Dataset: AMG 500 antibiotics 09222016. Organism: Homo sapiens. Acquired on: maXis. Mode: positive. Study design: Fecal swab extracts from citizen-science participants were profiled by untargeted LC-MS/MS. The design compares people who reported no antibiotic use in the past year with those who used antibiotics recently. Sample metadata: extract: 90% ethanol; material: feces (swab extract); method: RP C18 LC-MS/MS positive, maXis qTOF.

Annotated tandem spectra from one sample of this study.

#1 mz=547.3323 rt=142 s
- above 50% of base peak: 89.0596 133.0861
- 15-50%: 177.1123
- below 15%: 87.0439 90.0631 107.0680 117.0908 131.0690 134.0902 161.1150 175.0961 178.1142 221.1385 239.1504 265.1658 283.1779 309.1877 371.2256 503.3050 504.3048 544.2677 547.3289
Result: The ion is C24H51O13+. Class: Organooxygen compounds. (p = 0.99).
Peak formulas, by exact mass: 547.3289 C24H51O13+ precursor; 503.3050 C22H47O12+; 221.1385 C10H21O5+; 177.1123 C8H17O4+; 175.0961 C8H15O4+; 133.0861 C6H13O3+; 117.0908 C6H13O2+; 89.0596 C4H9O2+; 87.0439 C4H7O2+

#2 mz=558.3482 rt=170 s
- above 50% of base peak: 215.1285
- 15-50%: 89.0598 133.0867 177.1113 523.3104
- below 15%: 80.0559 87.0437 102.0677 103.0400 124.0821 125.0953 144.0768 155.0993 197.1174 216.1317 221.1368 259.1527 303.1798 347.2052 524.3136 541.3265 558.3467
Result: C25H52NO12+; most likely C25H48O12 as [M+NH4]+. No structure assigned. (p = 0.97).
Candidates for C25H48O12 [M+NH4]+, with the chance of each: O=C(O)CCCCCCCC(=O)OCCOCCOCCOCCOCCOCCOCCOCCO (in silico) 13%; something else 87%
Peak formulas, by exact mass: 558.3467 C25H52NO12+ precursor; 523.3104 C25H47O11+; 303.1798 C15H27O6+; 259.1527 C13H23O5+; 215.1285 C11H19O4+; 197.1174 C11H17O3+; 177.1113 C8H17O4+; 133.0867 C6H13O3+; 125.0953 C8H13O+; 103.0400 C4H7O3+; 89.0598 C4H9O2+; 87.0437 C4H7O2+

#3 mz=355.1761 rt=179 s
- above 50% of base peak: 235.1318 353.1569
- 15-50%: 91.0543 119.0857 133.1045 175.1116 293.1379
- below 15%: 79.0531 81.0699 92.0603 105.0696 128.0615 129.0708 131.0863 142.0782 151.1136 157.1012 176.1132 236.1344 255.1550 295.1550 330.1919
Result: C18H27O7+; most likely C18H26O7 as [M+H]+. No structure assigned. (p = 0.90).
Candidates for C18H26O7 [M+H]+, with the chance of each: CC(=O)OCC(OC(C)=O)C(OC(C)=O)C1CC(C)=C(C)CC1C=O 19%; something else 81%
Peak formulas, by exact mass: 295.1550 C16H23O5+; 293.1379 C16H21O5+; 235.1318 C14H19O3+; 175.1116 C12H15O+; 157.1012 C12H13+; 131.0863 C10H11+; 129.0708 C10H9+; 128.0615 C10H8+•; 119.0857 C9H11+; 105.0696 C8H9+; 91.0543 C7H7+; 81.0699 C6H9+

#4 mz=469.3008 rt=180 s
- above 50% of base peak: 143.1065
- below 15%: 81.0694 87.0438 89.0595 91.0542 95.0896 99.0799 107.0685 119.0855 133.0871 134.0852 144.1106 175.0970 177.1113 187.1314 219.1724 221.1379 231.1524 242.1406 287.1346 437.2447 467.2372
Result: The ion is C22H45O10+. Class: Fatty Acyls. (p = 1.00).
Peak formulas, by exact mass: 143.1065 C8H15O2+; 89.0595 C4H9O2+

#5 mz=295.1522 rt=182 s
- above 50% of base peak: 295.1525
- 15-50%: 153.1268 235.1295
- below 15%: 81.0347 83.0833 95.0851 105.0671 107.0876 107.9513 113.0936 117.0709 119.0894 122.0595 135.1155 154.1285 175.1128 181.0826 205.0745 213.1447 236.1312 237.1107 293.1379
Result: C14H24NaO5+; most likely C14H24O5 as [M+Na]+. No structure assigned. (p = 0.91).
Candidates for C14H24O5 [M+Na]+, with the chance of each: CC(=O)OC1CC(C(C)(C)O)C(OC(C)=O)CC1C 32%; CC(=O)OCC(C)C1OCC(OC(C)=O)C(C)C1C 5%; CCC1(C(C)C)OC(OC(C)=O)C(OC(C)=O)C1C 5%; [(3R,4S)-2-acetyloxy-4,5,5-triethyloxolan-3-yl] acetate, CCC1C(OC(C)=O)C(OC(C)=O)OC1(CC)CC 4%; something else 54%
Peak formulas, by exact mass: 295.1525 C14H24NaO5+ precursor; 235.1295 C12H20NaO3+; 181.0826 C8H14NaO3+; 175.1128 C12H15O+; 153.1268 C10H17O+; 117.0709 C9H9+; 95.0851 C7H11+

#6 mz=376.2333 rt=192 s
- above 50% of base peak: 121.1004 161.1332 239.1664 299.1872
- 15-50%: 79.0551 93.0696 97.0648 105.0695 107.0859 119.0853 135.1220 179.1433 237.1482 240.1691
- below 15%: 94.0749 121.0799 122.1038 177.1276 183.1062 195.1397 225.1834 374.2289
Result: The ion is C18H34NO7+. (p = 0.99).
Peak formulas, by exact mass: 299.1872 C16H27O5+; 239.1664 C17H21N+•; 179.1433 C12H19O+; 177.1276 C12H17O+; 161.1332 C12H17+; 121.1004 C9H13+; 119.0853 C9H11+; 107.0859 C8H11+; 105.0695 C8H9+; 97.0648 C6H9O+; 93.0696 C7H9+; 79.0551 C6H7+

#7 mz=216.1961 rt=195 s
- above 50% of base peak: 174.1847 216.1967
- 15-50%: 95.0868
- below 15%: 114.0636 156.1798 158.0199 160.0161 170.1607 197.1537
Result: The ion is C12H26NO2+. (p = 0.95).
Candidates for C12H25NO2 [M+H]+, with the chance of each: 8-(dimethylamino)octyl acetate, CC(=O)OCCCCCCCCN(C)C 15%; 4-(hexylamino)butyl acetate, CCCCCCNCCCCOC(C)=O 10%; something else 75%
Peak formulas, by exact mass: 216.1967 C12H26NO2+ precursor; 174.1847 C10H24NO+

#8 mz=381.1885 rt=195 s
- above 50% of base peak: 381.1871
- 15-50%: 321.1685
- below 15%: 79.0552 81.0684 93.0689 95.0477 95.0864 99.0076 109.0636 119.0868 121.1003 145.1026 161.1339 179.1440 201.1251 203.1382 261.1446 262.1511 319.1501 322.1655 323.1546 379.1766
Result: C18H30NaO7+; most likely C18H30O7 as [M+Na]+. No structure assigned. Class: Carboxylic acids and derivatives. (p = 0.94).
Candidates for C18H30O7 [M+Na]+, with the chance of each: 2-[6-(2,4-diacetyloxybutyl)-3-methyloxan-2-yl]ethyl acetate, CC(=O)OCCC(CC1CCC(C)C(CCOC(C)=O)O1)OC(C)=O 18%; something else 82%
Peak formulas, by exact mass: 381.1871 C18H30NaO7+ precursor; 321.1685 C16H26NaO5+; 319.1501 C16H24NaO5+; 261.1446 C14H22NaO3+; 201.1251 C12H18NaO+; 179.1440 C12H19O+; 121.1003 C9H13+; 99.0076 C4H3O3+; 95.0864 C7H11+; 95.0477 C4H8NaO+; 93.0689 C7H9+; 79.0552 C6H7+
